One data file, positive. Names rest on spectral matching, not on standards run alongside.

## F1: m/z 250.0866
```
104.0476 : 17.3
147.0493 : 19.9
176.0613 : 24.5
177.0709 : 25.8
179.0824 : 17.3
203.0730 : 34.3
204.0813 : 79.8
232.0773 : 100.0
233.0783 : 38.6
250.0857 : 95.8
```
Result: Ion formula C16H12NO2+; adduct and structure open. May be an in-source fragment. tR 7.6 min.
Annotated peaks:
177.0709 C14H9+ (loss of C2H3NO2)
204.0813 C15H10N+ (loss of CH2O2)
232.0773 C16H10NO+ (loss of H2O)
250.0857 precursor

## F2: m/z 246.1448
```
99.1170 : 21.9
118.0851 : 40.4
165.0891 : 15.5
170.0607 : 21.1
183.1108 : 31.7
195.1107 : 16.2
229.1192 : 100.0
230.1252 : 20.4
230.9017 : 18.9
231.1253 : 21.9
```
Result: Ion formula C10H20N3O4+; adduct and structure open. Another ion of the same compound would help confirm this. tR 1.8 min.
Annotated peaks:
99.1170 C7H15+ (loss of C3H5N3O4)
118.0851 C5H12NO2+ (loss of C5H8N2O2)
229.1192 C10H17N2O4+ (loss of NH3)

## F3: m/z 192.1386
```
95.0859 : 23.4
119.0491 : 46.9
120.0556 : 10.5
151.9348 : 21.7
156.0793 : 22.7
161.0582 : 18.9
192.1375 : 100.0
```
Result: Ion formula C12H18NO+; adduct and structure open. tR 4.3 min.
Annotated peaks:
95.0859 C7H11+ (loss of C5H7NO)
119.0491 C8H7O+ (loss of C4H11N)
192.1375 precursor

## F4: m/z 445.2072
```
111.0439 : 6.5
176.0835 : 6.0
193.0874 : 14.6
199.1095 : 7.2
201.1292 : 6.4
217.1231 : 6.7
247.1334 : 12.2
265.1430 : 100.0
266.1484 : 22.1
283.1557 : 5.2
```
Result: C21H32O10, [M+H]+: CC(C=CC1(O)C2(C)COC1(C)CC(OC1OC(CO)C(O)C(O)C1O)C2)=CC(=O)O or an isomer (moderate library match). Class: Prenol lipids. tR 2.6 min.
Annotated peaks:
111.0439 C6H7O2+
193.0874 C11H13O3+
217.1231 C14H17O2+
247.1334 C15H19O3+ (loss of C6H14O7)
265.1430 C15H21O4+ (loss of C6H12O6)

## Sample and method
Sample origin: Homo sapiens
Mass spectrometer: maXis
Study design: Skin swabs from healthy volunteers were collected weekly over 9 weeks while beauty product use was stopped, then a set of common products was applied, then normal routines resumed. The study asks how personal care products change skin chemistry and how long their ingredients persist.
Sample: time: week 9; method: C18 positive ESI, maXis Q-TOF; treatment: personal products resumed; clinical group: healthy; material: skin swab, Arm
Dataset: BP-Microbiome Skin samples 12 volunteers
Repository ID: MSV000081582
